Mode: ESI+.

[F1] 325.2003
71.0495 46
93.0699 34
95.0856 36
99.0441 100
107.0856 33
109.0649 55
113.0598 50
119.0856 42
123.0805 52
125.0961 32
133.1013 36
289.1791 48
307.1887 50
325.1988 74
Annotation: Not annotated. Retention 197 s.

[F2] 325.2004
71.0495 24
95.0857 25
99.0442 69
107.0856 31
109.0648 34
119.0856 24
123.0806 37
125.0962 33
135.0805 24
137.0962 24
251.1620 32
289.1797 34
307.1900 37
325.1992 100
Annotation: Not annotated. Retention 186 s.

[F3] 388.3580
57.0704 13 C4H9+
69.0703 5 C5H9+
71.0860 9 C5H11+
81.0702 6 C6H9+
83.0857 5 C6H11+
85.0650 6
85.1014 7 C6H13+
89.0597 4
95.0856 9 C7H11+
105.0701 100 C8H9+
107.0855 3
109.1012 5 C8H13+
122.0966 81 C8H12N+
388.3577 88 C26H46NO+ (precursor)
Annotation: C26H45NO, [M+H]+, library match (level 2). SMILES CCCCCCCCCCCCCCCCCC(=O)NCCc1ccccc1 Chain, branch and double-bond positions are not determined. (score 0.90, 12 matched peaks). Retention 372 s.

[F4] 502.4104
57.0705 15 C4H9+
81.0702 24 C6H9+
85.0649 15 C5H9O+
95.0857 25 C7H11+
109.1014 25 C8H13+
147.1171 15 C11H15+
149.0965 18 C10H13O+
175.1119 23 C12H15O+
193.1226 100 C12H17O2+
229.1441 14 C12H21O4+
313.2733 17 C19H37O3+
460.3273 49
461.3306 21
467.3727 16 C28H51O5+
Annotation: C28H56NO6+; most likely C28H52O6 as [M+NH4]+. No structure assigned. Retention 357 s.

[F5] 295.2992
55.0548 5 C4H7+
57.0705 18 C4H9+
67.0547 11 C5H7+
69.0703 10 C5H9+
71.0496 28 C4H7O+
71.0859 15 C5H11+
81.0701 19 C6H9+
83.0857 14 C6H11+
85.1014 8 C6H13+
95.0856 23 C7H11+
97.1013 11 C7H13+
109.1013 15 C8H13+
123.1170 6 C9H15+
295.2993 100 C20H39O+ (precursor)
Annotation: Best ion formula, uncertain: C20H39O+. Retention 357 s.

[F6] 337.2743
55.0548 24 C4H7+
57.0341 23 C3H5O+
67.0547 57 C5H7+
69.0703 49 C5H9+
81.0702 77 C6H9+
83.0858 30 C6H11+
93.0701 26 C7H9+
95.0857 66 C7H11+
97.1014 17 C7H13+
107.0858 18 C8H11+
109.1014 32 C8H13+
121.1014 17
123.1170 15 C9H15+
337.2743 100 C21H37O3+ (precursor)
Annotation: Composition C21H37O3+; not identified further. Retention 295 s.

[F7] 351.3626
55.0548 5 C4H7+
57.0705 20 C4H9+
67.0547 12 C5H7+
69.0703 11 C5H9+
71.0496 28 C4H7O+
71.0859 16 C5H11+
81.0702 22 C6H9+
83.0857 14 C6H11+
85.1014 11 C6H13+
95.0857 28 C7H11+
97.1014 13 C7H13+
109.1013 16 C8H13+
123.1170 6 C9H15+
351.3630 100 C24H47O+ (precursor)
Annotation: Best ion formula, uncertain: C24H47O+. Retention 396 s.

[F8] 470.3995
57.0705 22 C4H9+
69.0704 20 C5H9+
71.0860 23 C5H11+
81.0701 19 C6H9+
83.0858 17 C6H11+
85.1013 14 C6H13+
95.0857 27 C7H11+
97.1013 18 C7H13+
109.1014 14 C8H13+
111.1170 11 C8H15+
175.1117 16 C12H15O+
271.2053 12 C19H27O+
411.3628 56 C29H47O+
429.3736 100 C29H49O2+
Annotation: Best ion formula, uncertain: C31H52NO2+. Another ion of the same compound would help confirm this. Retention 392 s.

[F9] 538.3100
55.0548 10 C4H7+
67.0547 11 C5H7+
69.0703 16 C5H9+
81.0701 17 C6H9+
83.0857 19 C6H11+
95.0856 17 C7H11+
97.1013 21 C7H13+
107.0856 12 C8H11+
109.1013 11 C8H13+
121.1012 10
125.0962 18
227.1279 11 C12H19O4+
275.2004 14 C18H27O2+
353.3055 100 C22H41O3+
Annotation: Composition C25H49NO9P+; not identified further. Class: Glycerophospholipids. Retention 314 s.

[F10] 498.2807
57.0341 6 C3H5O+
57.0705 17 C4H9+
69.0703 5 C5H9+
71.0859 15 C5H11+
81.0702 8 C6H9+
83.0858 7 C6H11+
85.1014 11 C6H13+
87.0442 5 C4H7O2+
88.0395 5 C3H6NO2+
95.0857 13 C7H11+
97.1013 5 C7H13+
109.1014 7 C8H13+
313.2735 100 C19H37O3+
314.2769 8
Annotation: Composition C22H45NO9P+; not identified further. Retention 301 s.

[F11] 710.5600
81.0701 98 C6H9+
93.0703 57 C7H9+
95.0494 49 C6H7O+
95.0856 88 C7H11+
99.0443 100 C5H7O2+
109.0648 60 C7H9O+
109.1011 54 C8H13+
119.0856 53 C9H11+
121.1014 52
149.0962 63 C10H13O+
151.1118 49 C10H15O+
165.0911 56 C10H13O2+
167.1067 59 C10H15O2+
183.1018 54 C10H15O3+
Annotation: hexosylceramide; HexCer 35:3;O2; C41H75NO8; [M+H]+. Retention 408 s.

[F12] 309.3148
55.0548 7 C4H7+
57.0704 19 C4H9+
67.0547 13 C5H7+
69.0703 11 C5H9+
71.0495 29 C4H7O+
71.0859 15 C5H11+
81.0701 20 C6H9+
83.0858 11 C6H11+
85.1014 9 C6H13+
95.0857 24 C7H11+
97.1013 10 C7H13+
109.1013 13 C8H13+
123.1169 5 C9H15+
309.3149 100 C21H41O+ (precursor)
Annotation: Composition C21H41O+; not identified further. Retention 364 s.

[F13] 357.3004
57.0704 43 C4H9+
67.0546 53 C5H7+
69.0703 65 C5H9+
81.0701 93 C6H9+
83.0857 68 C6H11+
95.0856 100 C7H11+
97.1013 59 C7H13+
107.0856 43 C8H11+
109.1013 67 C8H13+
121.1012 95
135.1168 80 C10H15+
247.2421 63 C18H31+
265.2523 65 C18H33O+
339.2900 54 C21H39O3+
Annotation: Composition C21H41O4+; not identified further. Retention 308 s.

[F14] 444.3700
60.0813 13 C3H10N+
69.0703 10 C5H9+
81.0701 9 C6H9+
83.0858 7 C6H11+
85.0286 100 C4H5O2+
95.0856 10 C7H11+
97.0649 11 C6H9O+
97.1013 6 C7H13+
109.1013 8 C8H13+
121.1013 6
125.0598 12 C7H9O2+
143.0704 9 C7H11O3+
145.0497 8 C6H9O4+
444.3688 49 C25H50NO5+ (precursor)
Annotation: [M+H]+ of CAR 18:0;O, C25H49NO5 (rule-based lipid annotation). Retention 325 s.

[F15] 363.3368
95.0493 5 C6H7O+
149.1077 66 C9H13N2+
345.3272 100 C23H41N2+
346.3306 8
363.3377 85 C23H43N2O+ (precursor)
Annotation: C23H43N2O+; most likely C23H42N2O as [M+H]+. No structure assigned. Retention 358 s.

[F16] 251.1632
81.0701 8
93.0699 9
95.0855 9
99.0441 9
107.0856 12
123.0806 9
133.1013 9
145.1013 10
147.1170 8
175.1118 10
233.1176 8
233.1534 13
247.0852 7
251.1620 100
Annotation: Not annotated. Retention 209 s.

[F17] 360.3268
57.0705 7 C4H9+
71.0859 6 C5H11+
81.0701 3
85.1016 3
95.0856 4
105.0701 100 C8H9+
122.0966 81 C8H12N+
360.3268 93 C24H42NO+ (precursor)
Annotation: C24H42NO+; most likely C24H41NO as [M+H]+. No structure assigned. Class: Fatty Acyls. Retention 355 s.
Possible structures for C24H41NO [M+H]+ (probability): C16 0 N-Acyl 2-phenylethylamine, CCCCCCCCCCCCCCCC(=O)NCCc1ccccc1 30%; none of these 70%

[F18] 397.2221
55.0548 19 C4H7+
67.0547 21 C5H7+
83.0858 21 C6H11+
97.1013 68 C7H13+
107.0857 31 C8H11+
125.0963 100
153.0912 25 C9H13O2+
171.1020 19 C9H15O3+
175.0393 23 C10H7O3+
189.1123 80 C9H17O4+
227.1281 43 C12H19O4+
245.1169 31
245.1389 20 C12H21O5+
397.2213 62 C21H33O7+ (precursor)
Annotation: Composition C21H33O7+; not identified further. Another ion of the same compound would help confirm this. Retention 236 s.

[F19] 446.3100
59.0497 70 C3H7O+
85.0650 43 C5H9O+
95.0857 35 C7H11+
97.1014 41 C7H13+
99.0442 67 C5H7O2+
107.0857 49 C8H11+
109.0649 38 C7H9O+
109.1013 79 C8H13+
123.0806 49
125.0962 100
127.1119 42 C8H15O+
143.1068 40 C8H15O2+
189.1122 37 C9H17O4+
393.2655 54 C23H37O5+
Annotation: C23H44NO7+; most likely C23H40O7 as [M+NH4]+. No structure assigned. Retention 221 s.

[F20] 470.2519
57.0341 5 C3H5O+
57.0704 11 C4H9+
69.0702 6 C5H9+
71.0859 12 C5H11+
81.0701 10 C6H9+
83.0858 5 C6H11+
85.1014 6 C6H13+
95.0856 12 C7H11+
97.1014 8 C7H13+
109.1014 8 C8H13+
111.1170 5 C8H15+
123.1170 5 C9H15+
285.2422 100 C17H33O3+
286.2455 8
Annotation: Composition C20H41NO9P+; not identified further. Retention 277 s.

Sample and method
Species: Homo sapiens
MS platform: Q Exactive
Study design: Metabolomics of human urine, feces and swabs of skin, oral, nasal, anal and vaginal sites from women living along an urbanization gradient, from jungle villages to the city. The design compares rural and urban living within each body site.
Extract: ethanol-water (9:1)
Method: C18 positive ESI, Q Exactive
Material: vagina
Clinical group: healthy
Title: Amerindians UrbanizationGradient
